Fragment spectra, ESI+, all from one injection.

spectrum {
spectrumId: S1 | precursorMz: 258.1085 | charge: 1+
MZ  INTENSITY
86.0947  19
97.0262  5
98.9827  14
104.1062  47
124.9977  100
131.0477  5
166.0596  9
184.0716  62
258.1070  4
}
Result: C8H20NO6P, seen as [M+H]+. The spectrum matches Glycero-3-phosphocholine, [O-]P(=O)(OCC[N+](C)(C)C)OCC(O)CO (MSI level 2). RT = 18 s

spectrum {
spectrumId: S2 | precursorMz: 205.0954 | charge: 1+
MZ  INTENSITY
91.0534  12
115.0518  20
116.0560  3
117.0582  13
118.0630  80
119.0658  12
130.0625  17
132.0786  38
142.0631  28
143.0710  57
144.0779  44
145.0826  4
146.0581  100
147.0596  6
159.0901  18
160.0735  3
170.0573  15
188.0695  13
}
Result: Putatively Tryptophan (C11H12N2O2, [M+H]+): NC(Cc1c[nH]c2ccccc12)C(=O)O. RT = 56 s

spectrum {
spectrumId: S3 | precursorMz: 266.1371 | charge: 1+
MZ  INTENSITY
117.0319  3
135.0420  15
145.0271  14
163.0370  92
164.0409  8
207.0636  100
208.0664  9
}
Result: Level 2: Caffeoylcholine | C14H20NO4 | [M]+ | C(=CC(=O)OCC[N+](C)(C)C)c1ccc(O)c(O)c1. RT = 63 s

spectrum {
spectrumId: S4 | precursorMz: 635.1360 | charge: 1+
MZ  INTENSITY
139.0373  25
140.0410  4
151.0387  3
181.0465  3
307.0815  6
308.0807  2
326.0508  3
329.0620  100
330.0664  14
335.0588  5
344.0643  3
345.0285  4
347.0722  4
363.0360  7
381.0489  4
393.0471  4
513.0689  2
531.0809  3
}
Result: Ion formula C30H28NaO14+; adduct and structure open. Class: Flavonoids. Estimated probability 1.00. RT = 86 s

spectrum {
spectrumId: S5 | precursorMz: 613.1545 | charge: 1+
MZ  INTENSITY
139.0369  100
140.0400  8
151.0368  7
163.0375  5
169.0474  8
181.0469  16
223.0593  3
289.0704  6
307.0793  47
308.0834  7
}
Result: Ion formula C30H29O14+; adduct and structure open. Estimated probability 1.00. RT = 88 s.
Ranked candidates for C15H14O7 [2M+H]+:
Epigallocatechin, Oc1cc(O)c2c(c1)OC(c1cc(O)c(O)c(O)c1)C(O)C2 (30%)
something else (70%)

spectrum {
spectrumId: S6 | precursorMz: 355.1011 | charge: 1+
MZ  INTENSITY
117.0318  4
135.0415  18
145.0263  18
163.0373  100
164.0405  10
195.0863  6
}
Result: C16H18O9, seen as [M+H]+. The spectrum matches Chlorogenic Acid, O=C(C=Cc1ccc(O)c(O)c1)OC1CC(O)(C(=O)O)CC(O)C1O (MSI level 2). The isomer Cryptochlorogenic acid (O=C(C=Cc1ccc(O)c(O)c1)OC1C(O)CC(O)(C(=O)O)CC1O) fits about as well. RT = 127 s

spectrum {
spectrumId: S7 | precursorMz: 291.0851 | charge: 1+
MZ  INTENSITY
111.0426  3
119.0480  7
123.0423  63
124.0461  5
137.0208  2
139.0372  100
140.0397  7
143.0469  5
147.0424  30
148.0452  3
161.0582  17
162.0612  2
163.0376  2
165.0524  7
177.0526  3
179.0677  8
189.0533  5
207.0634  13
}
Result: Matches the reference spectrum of epicatechin. Formula C15H14O6, ion [M+H]+, structure Oc1cc(O)c2c(c1)OC(c1ccc(O)c(O)c1)C(O)C2. The spectrum does not separate it from 3`,4,4`,5,7-Pentahydroxyflavan (Oc1cc(O)c2c(c1)OC(c1ccc(O)c(O)c1)CC2O). RT = 184 s

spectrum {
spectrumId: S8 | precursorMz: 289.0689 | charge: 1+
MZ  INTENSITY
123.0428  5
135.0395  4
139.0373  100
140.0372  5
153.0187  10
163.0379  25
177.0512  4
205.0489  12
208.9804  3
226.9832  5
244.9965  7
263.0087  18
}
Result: Ion formula C15H13O6+; adduct and structure open. Estimated probability 1.00. RT = 192 s.
Ranked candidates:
Epigallocatechin, Oc1cc(O)c2c(c1)OC(c1cc(O)c(O)c(O)c1)C(O)C2 as [M+H-H2O]+ (30%)
O=C1C=CC(C2Oc3cc(O)cc(O)c3CC2O)=CC1=O as [M+H]+ (5%)
something else (65%)

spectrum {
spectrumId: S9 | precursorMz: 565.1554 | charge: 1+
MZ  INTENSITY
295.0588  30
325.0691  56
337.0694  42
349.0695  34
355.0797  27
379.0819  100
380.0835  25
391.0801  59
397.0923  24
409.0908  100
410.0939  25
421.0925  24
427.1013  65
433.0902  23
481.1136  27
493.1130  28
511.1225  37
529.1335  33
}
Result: Neutral formula C26H28O14 ([M+H]+); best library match Isoschaftoside, SMILES O=c1cc(-c2ccc(O)cc2)oc2c(C3OC(CO)C(O)C(O)C3O)c(O)c(C3OCC(O)C(O)C3O)c(O)c12. RT = 211 s

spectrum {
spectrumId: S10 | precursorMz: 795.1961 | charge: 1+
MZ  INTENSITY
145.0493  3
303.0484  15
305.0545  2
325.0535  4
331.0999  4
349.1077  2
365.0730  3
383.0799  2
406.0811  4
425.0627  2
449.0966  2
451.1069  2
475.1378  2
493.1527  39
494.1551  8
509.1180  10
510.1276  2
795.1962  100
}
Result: Likely formula C33H40O21 ([M+Na]+, ion C33H40NaO21+). Estimated probability 0.95. RT = 217 s.
Ranked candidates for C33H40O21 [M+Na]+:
quercetin-3-O-glc-1-3-rham-1-6-glucoside, CC1OC(OCC2OC(Oc3c(-c4ccc(O)c(O)c4)oc4cc(O)cc(O)c4c3=O)C(O)C(O)C2O)C(O)C(OC2OC(CO)C(O)C(O)C2O)C1O (11%)
Quercetin 3-O-glucosylrutinoside, CC1OC(OCC2OC(Oc3c(-c4ccc(O)c(O)c4)oc4cc(O)cc(O)c4c3=O)C(O)C(O)C2O)C(O)C(O)C1OC1OC(CO)C(O)C(O)C1O (4%)
something else (85%)

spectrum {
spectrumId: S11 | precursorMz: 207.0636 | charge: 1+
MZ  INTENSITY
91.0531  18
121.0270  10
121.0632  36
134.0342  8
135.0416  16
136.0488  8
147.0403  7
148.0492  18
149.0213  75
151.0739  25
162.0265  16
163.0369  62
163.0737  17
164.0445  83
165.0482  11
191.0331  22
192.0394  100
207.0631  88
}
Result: Neutral formula C11H10O4 ([M+H]+); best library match Citropten, SMILES c1c(OC)cc2oc(=O)ccc2c1OC. RT = 305 s

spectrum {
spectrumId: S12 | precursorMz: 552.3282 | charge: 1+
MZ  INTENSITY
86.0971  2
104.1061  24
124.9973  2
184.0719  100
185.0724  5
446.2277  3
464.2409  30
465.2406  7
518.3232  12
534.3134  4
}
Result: Likely formula C26H50NO9P ([M+H]+, ion C26H51NO9P+). Estimated probability 0.98. RT = 353 s

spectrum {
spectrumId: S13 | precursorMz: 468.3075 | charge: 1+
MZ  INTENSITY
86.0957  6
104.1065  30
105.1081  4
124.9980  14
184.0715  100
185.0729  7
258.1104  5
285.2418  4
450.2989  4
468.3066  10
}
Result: Fragments are those of a lysophosphatidylcholine. Mass fits LPC 14:0, C22H46NO7P, as [M+H]+. RT = 385 s

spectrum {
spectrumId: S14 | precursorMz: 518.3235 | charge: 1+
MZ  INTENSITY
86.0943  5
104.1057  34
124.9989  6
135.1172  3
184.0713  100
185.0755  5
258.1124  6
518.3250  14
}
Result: Level 3: LPC 18:3 | C26H48NO7P | [M+H]+. RT = 392 s

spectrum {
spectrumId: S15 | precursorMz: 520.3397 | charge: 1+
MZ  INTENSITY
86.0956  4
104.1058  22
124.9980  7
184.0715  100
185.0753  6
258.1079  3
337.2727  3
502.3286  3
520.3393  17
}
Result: Fragments are those of a lysophosphatidylcholine. Mass fits LPC 18:2, C26H50NO7P, as [M+H]+. RT = 410 s

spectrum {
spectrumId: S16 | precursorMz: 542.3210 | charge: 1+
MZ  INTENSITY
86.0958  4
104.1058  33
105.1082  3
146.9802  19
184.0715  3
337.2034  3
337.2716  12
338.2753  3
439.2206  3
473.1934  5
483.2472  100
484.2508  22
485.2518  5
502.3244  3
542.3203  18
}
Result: Likely formula C26H50NO7P ([M+Na]+, ion C26H50NNaO7P+). Estimated probability 0.99. RT = 410 s

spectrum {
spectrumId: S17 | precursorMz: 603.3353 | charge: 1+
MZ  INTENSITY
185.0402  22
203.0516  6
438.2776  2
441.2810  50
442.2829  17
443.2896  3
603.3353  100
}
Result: Likely formula C28H52O12 ([M+Na]+, ion C28H52NaO12+). Estimated probability 0.97. RT = 415 s

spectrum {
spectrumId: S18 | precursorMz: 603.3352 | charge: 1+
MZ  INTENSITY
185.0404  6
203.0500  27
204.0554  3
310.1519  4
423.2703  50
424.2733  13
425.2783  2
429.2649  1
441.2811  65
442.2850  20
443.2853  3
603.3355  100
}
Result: Likely formula C28H52O12 ([M+Na]+, ion C28H52NaO12+). Estimated probability 0.96. RT = 428 s

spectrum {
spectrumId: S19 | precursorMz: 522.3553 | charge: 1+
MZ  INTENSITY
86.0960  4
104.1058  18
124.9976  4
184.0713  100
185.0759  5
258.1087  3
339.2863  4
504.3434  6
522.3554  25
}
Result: Fragments are those of a lysophosphatidylcholine. Mass fits LPC 18:1, C26H52NO7P, as [M+H]+. RT = 429 s

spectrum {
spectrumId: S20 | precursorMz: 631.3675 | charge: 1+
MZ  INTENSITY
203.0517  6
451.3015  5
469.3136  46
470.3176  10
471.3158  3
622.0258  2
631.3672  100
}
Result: Likely formula C30H56O12 ([M+Na]+, ion C30H56NaO12+). Estimated probability 0.98. RT = 448 s

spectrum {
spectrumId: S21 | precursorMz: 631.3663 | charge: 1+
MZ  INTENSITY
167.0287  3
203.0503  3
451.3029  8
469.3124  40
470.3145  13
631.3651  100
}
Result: Likely formula C30H56O12 ([M+Na]+, ion C30H56NaO12+). Estimated probability 0.97. RT = 449 s

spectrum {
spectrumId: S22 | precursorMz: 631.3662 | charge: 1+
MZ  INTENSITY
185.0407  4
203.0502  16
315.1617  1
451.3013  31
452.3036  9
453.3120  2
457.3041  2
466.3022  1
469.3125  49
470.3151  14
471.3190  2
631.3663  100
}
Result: Likely formula C30H56O12 ([M+Na]+, ion C30H56NaO12+). Estimated probability 0.97. RT = 466 s

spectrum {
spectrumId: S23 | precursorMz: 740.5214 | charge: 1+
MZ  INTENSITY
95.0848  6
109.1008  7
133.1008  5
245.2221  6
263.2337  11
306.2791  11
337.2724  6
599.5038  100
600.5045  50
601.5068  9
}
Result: Lipid: PE 36:4 (C41H74NO8P, [M+H]+). Sum composition; the individual chains are not resolved. RT = 475 s

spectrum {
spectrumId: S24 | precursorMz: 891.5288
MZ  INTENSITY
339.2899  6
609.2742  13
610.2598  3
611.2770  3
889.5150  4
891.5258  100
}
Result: No annotation. RT = 503 s

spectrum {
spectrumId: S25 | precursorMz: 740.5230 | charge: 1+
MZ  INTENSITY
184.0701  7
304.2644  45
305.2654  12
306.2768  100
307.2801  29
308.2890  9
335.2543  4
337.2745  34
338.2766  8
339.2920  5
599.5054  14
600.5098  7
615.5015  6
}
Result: Ion formula C41H75NO8P+; adduct and structure open. Class: Glycerophospholipids. Estimated probability 0.99. RT = 556 s

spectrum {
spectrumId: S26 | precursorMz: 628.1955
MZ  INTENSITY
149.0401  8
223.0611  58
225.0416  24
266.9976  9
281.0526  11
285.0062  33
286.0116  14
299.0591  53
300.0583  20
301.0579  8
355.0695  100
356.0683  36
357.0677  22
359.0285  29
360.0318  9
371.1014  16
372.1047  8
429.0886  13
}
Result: Unknown. RT = 571 s

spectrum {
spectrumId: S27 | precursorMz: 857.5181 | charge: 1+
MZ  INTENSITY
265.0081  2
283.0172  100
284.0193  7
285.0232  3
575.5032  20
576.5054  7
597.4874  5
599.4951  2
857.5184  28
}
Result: Likely formula C43H79O13P ([M+Na]+, ion C43H79NaO13P+). Estimated probability 0.99. RT = 573 s

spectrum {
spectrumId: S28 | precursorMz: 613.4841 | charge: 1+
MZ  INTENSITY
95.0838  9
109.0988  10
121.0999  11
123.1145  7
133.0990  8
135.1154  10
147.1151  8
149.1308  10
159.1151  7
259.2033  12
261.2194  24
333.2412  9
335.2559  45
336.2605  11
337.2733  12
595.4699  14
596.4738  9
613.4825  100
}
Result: Likely formula C39H64O5 ([M+H]+, ion C39H65O5+). Estimated probability 0.95. RT = 574 s

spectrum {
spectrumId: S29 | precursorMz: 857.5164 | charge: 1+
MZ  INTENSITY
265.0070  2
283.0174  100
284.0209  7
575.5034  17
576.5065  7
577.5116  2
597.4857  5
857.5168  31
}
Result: Likely formula C43H79O13P ([M+Na]+, ion C43H79NaO13P+). Class: Glycerophospholipids. Estimated probability 0.99. RT = 576 s

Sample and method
Source given for the study: food metagenome
MS platform: maXis
Preparation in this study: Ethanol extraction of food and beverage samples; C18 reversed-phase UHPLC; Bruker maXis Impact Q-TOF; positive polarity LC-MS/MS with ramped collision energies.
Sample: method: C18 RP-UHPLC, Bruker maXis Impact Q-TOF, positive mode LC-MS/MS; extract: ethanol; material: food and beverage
Data set: Global Foodomics dataset 3500
Repository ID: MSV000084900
